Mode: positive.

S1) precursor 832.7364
strong (>30%): 547.473 [C35H63O4+] 550.555 [C36H72NO2+] 559.469 [C36H63O4+] 561.487 [C36H65O4+] 563.502 [C36H67O4+] 577.514
medium (5-30%): 95.086 [C7H11+] 109.101 [C8H13+] 110.005 135.116 [C10H15+] 151.115 482.111 523.467 523.671 532.127 533.455 [C34H61O4+] 535.468 551.500 [C35H67O4+] 573.485 [C37H65O4+] 587.504 [C38H67O4+] 587.588 641.580
Assignment: Ion formula C52H98NO6+; adduct and structure open. (p = 1.00). tR 13.8 min. Collision energy 22.5.

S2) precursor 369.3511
strong (>30%): 369.351 [C27H45+ precursor]
medium (5-30%): 81.070 [C6H9+] 135.117 [C10H15+] 147.117 [C11H15+] 149.132 [C11H17+] 161.132 [C12H17+] 175.148 [C13H19+] 189.164 [C14H21+] 243.211 [C18H27+]
weak (<5%): 50.985 71.086 [C5H11+] 83.086 [C6H11+] 92.980 95.085 [C7H11+] 97.102 [C7H13+] 103.096 109.101 [C8H13+] 121.102 [C9H13+] 123.117 [C9H15+] 128.143 161.048 163.148 [C12H19+] 165.163 [C12H21+] 193.194 [C14H25+] 203.179 [C15H23+] 205.195 [C15H25+] 215.180 [C16H23+] 229.195 [C17H25+] 259.240 [C19H31+] 287.274 [C21H35+ loss of C6H10]
Assignment: Ion formula C27H45+; adduct and structure open. (p = 1.00). tR 13.9 min. Collision energy 22.5.

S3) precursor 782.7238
strong (>30%): 495.440 [C31H59O4+] 509.457 [C32H61O4+] 523.472 [C33H63O4+] 537.487 [C34H65O4+]
medium (5-30%): 71.086 [C5H11+] 81.070 [C6H9+] 95.085 [C7H11+] 109.101 [C8H13+] 551.505 [C35H67O4+] 565.518 [C36H69O4+] 768.991
weak (<5%): 88.079 117.925 188.975 451.437
Assignment: Lipid: TG 45:0 (C48H92O6, [M+NH4]+). Sum composition; the individual chains are not resolved. tR 13.9 min. Collision energy 22.5.

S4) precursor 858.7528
strong (>30%): 95.086 [C7H11+] 313.272 537.490 [C34H65O4+] 549.487 [C35H65O4+] 585.485 [C38H65O4+] 587.500 [C38H67O4+]
medium (5-30%): 81.070 [C6H9+] 93.070 [C7H9+] 103.114 109.102 [C8H13+] 135.118 [C10H15+] 191.179 [C14H23+] 353.997 384.456 483.811 531.737 534.217 559.466 563.501 [C36H67O4+] 614.267 774.611
Assignment: Level 3: TG 51:4 | C54H96O6 | [M+NH4]+. Only the total of carbons and double bonds is known. tR 13.9 min. Collision energy 22.5.

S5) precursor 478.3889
strong (>30%): 88.112 [C5H14N+]
Assignment: Ion formula C29H52NO4+; adduct and structure open. (p = 0.97). tR 14.0 min. Collision energy 22.5.

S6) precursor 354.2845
strong (>30%): 103.075 [C5H11O2+]
medium (5-30%): 59.049 [C3H7O+]
weak (<5%): 175.133 [C9H19O3+]
Assignment: C17H40NO6+; most likely C17H36O6 as [M+NH4]+. No structure assigned. (p = 0.94). tR 14.0 min. Collision energy 22.5.
Structure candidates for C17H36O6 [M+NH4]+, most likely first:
  24% CCCCOCCOCCOCOCCOCCOCCCC
  76% other

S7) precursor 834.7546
strong (>30%): 535.472 [C34H63O4+] 563.503 [C36H67O4+] 575.504 [C37H67O4+]
medium (5-30%): 81.070 [C6H9+] 83.085 [C6H11+] 95.086 [C7H11+] 97.101 [C7H13+] 109.101 [C8H13+] 237.222 [C16H29O+] 265.252 [C18H33O+] 521.455 [C33H61O4+] 547.471 [C35H63O4+] 549.489 [C35H65O4+] 561.487 [C36H65O4+] 589.518 [C38H69O4+] 591.533 [C38H71O4+] 603.535 [C39H71O4+]
weak (<5%): 111.117 123.117 [C9H15+] 135.117 [C10H15+] 537.484
Assignment: Level 3: TG 49:2 | C52H96O6 | [M+NH4]+. tR 14.0 min. Collision energy 22.5.

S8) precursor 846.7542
strong (>30%): 547.472 [C35H63O4+] 549.488 [C35H65O4+] 573.488 [C37H65O4+] 575.503 [C37H67O4+] 577.519 [C37H69O4+]
medium (5-30%): 67.054 [C5H7+] 69.070 [C5H9+] 71.086 [C5H11+] 81.070 [C6H9+] 83.086 [C6H11+] 95.086 [C7H11+] 97.101 [C7H13+] 109.101 [C8H13+] 121.101 [C9H13+] 123.117 [C9H15+] 135.117 [C10H15+] 137.132 [C10H17+] 149.133 [C11H17+] 163.148 [C12H19+] 219.211 [C16H27+] 237.221 [C16H29O+] 239.237 [C16H31O+] 245.226 [C18H29+] 263.236 [C18H31O+] 265.252 [C18H33O+] 311.258 [C19H35O3+] 313.273 [C19H37O3+] 337.273 [C21H37O3+] 339.289 [C21H39O3+] 523.472 [C33H63O4+] 551.502 [C35H67O4+] 601.518 [C39H69O4+] 603.537 [C39H71O4+]
weak (<5%): 61.055 63.945 285.243 [C17H33O3+]
Assignment: [M+NH4]+ of TG 50:3, C53H96O6 (rule-based lipid annotation). Only the total of carbons and double bonds is known. tR 14.0 min. Collision energy 22.5.

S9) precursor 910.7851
strong (>30%): 81.070 [C6H9+] 95.085 [C7H11+] 537.486 [C34H65O4+] 577.515 589.511 601.515 611.505 [C40H67O4+] 637.519 [C42H69O4+]
medium (5-30%): 67.940 68.936 109.102 [C8H13+] 121.101 [C9H13+] 133.102 198.155 203.802 308.023 353.303 [C22H41O3+] 680.506
Assignment: [M+NH4]+ of TG 55:6, C58H100O6 (rule-based lipid annotation). tR 14.0 min. Collision energy 22.5.

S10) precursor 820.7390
strong (>30%): 521.456 [C33H61O4+] 523.472 [C33H63O4+] 547.472 [C35H63O4+] 549.487 [C35H65O4+] 577.519 [C37H69O4+]
medium (5-30%): 57.070 [C4H9+] 71.086 [C5H11+] 81.070 [C6H9+] 83.085 [C6H11+] 95.086 [C7H11+] 97.101 [C7H13+] 109.101 [C8H13+] 121.101 [C9H13+] 123.117 [C9H15+] 135.117 [C10H15+] 219.211 [C16H27+] 237.220 [C16H29O+] 239.236 [C16H31O+] 245.226 [C18H29+] 285.241 [C17H33O3+] 311.258 [C19H35O3+] 313.273 [C19H37O3+] 519.443 [C33H59O4+] 551.503 [C35H67O4+] 575.503 [C37H67O4+]
weak (<5%): 61.054 67.054 85.101 111.117 137.133 [C10H17+]
Assignment: Level 3: TG 48:2 | C51H94O6 | [M+NH4]+. tR 14.0 min. Collision energy 22.5.

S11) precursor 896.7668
strong (>30%): 551.504 [C35H67O4+] 623.504 [C41H67O4+]
medium (5-30%): 71.086 [C5H11+] 81.070 [C6H9+] 83.086 [C6H11+] 85.101 [C6H13+] 95.085 [C7H11+] 109.101 [C8H13+] 239.237 [C16H31O+] 293.227 [C22H29+] 311.237 [C22H31O+] 313.273 [C19H37O3+]
weak (<5%): 67.054 93.070 [C7H9+] 97.101 [C7H13+] 105.070 123.117 [C9H15+] 131.086 [C10H11+] 133.101 145.101 159.117 161.133 171.117 175.148 201.164 227.180 595.472 651.530
Assignment: Level 3: TG 54:6 | C57H98O6 | [M+NH4]+. tR 14.0 min. Collision energy 22.5.

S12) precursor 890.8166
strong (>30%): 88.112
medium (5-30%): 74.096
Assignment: Ion formula C56H108NO6+; adduct and structure open. (p = 0.93). tR 14.1 min. Collision energy 22.5.

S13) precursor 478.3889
strong (>30%): 88.112 [C5H14N+]
Assignment: Ion formula C29H52NO4+; adduct and structure open. (p = 0.97). tR 14.1 min. Collision energy 22.5.

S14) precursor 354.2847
strong (>30%): 103.075 [C5H11O2+]
medium (5-30%): 59.050 [C3H7O+] 87.044 [C4H7O2+] 119.071 [C5H11O3+] 175.134 [C9H19O3+]
Assignment: C17H40NO6+; most likely C17H36O6 as [M+NH4]+. No structure assigned. (p = 0.93). tR 14.1 min. Collision energy 22.5.
Structure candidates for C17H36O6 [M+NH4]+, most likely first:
  24% CCCCOCCOCCOCOCCOCCOCCCC
  76% other

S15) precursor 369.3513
strong (>30%): 369.351 [C27H45+ precursor]
medium (5-30%): 81.070 [C6H9+] 95.085 [C7H11+] 109.102 [C8H13+] 135.117 [C10H15+] 147.117 [C11H15+] 149.132 [C11H17+] 161.133 [C12H17+] 175.148 [C13H19+] 203.180 [C15H23+] 257.226 [C19H29+]
weak (<5%): 69.070 [C5H9+] 83.085 [C6H11+] 97.101 [C7H13+] 102.128 107.086 [C8H11+] 111.117 [C8H15+] 121.101 [C9H13+] 123.117 [C9H15+] 137.132 [C10H17+] 151.148 [C11H19+] 152.171 165.165 179.179 [C13H23+] 189.164 [C14H21+] 201.163 [C15H21+] 205.197 215.179 [C16H23+] 217.196 [C16H25+] 219.211 [C16H27+] 229.196 [C17H25+] 233.226 [C17H29+] 243.210 [C18H27+] 247.242 [C18H31+] 259.241 [C19H31+] 273.258 [C20H33+ loss of C7H12]
Assignment: Ion formula C27H45+; adduct and structure open. (p = 1.00). tR 14.1 min. Collision energy 22.5.

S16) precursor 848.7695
strong (>30%): 549.488 [C35H65O4+] 603.534 [C39H71O4+]
medium (5-30%): 95.085 [C7H11+] 265.252 [C18H33O+] 575.503 [C37H67O4+] 577.519 [C37H69O4+]
weak (<5%): 61.055 81.070 [C6H9+] 83.085 97.101 109.101 [C8H13+] 547.468 563.500 [C36H67O4+] 589.519
Assignment: triacylglycerol; TG 50:2; C53H98O6; [M+NH4]+. Only the total of carbons and double bonds is known. tR 14.2 min. Collision energy 22.5.

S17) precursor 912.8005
strong (>30%): 589.517 [C38H69O4+] 613.518 [C40H69O4+] 615.535 [C40H71O4+] 627.528
medium (5-30%): 67.054 [C5H7+] 81.070 [C6H9+] 95.086 [C7H11+] 97.101 [C7H13+] 109.101 [C8H13+] 135.117 [C10H15+] 289.253 [C20H33O+] 339.287 511.602 567.522 575.495 601.517 [C39H69O4+] 641.548 [C42H73O4+] 888.614 891.088
weak (<5%): 71.005 87.967 167.074 185.907 380.937
Assignment: Lipid: TG 55:5 (C58H102O6, [M+NH4]+). tR 14.2 min. Collision energy 22.5.

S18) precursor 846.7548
strong (>30%): 313.274 [C19H37O3+] 523.472 [C33H63O4+] 547.474 [C35H63O4+] 549.490 [C35H65O4+] 551.502 [C35H67O4+] 573.488 [C37H65O4+] 575.502 [C37H67O4+] 577.520 [C37H69O4+]
medium (5-30%): 69.070 [C5H9+] 71.085 [C5H11+] 81.070 [C6H9+] 83.085 [C6H11+] 95.086 [C7H11+] 109.101 [C8H13+] 121.102 [C9H13+] 123.117 [C9H15+] 135.117 [C10H15+] 177.163 [C13H21+] 233.191 [C16H25O+] 237.220 [C16H29O+] 243.210 [C18H27+] 261.221 [C18H29O+] 545.458 [C35H61O4+] 579.533 [C37H71O4+] 599.466 601.516 [C39H69O4+] 628.745
Assignment: triacylglycerol; TG 50:3; C53H96O6; [M+NH4]+. Only the total of carbons and double bonds is known. tR 14.2 min. Collision energy 22.5.

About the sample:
Organism: Homo sapiens
Instrument: Thermo Q Exactive Orbitrap
Strain: HepG2
Treatment: desaturase inhibitor
Method: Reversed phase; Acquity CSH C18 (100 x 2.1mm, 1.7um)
Material: HepG2 cells
Time: 24 h
This injection: variable: SDC_i
Title: Monophasic lipidomics extraction in cancer cell line
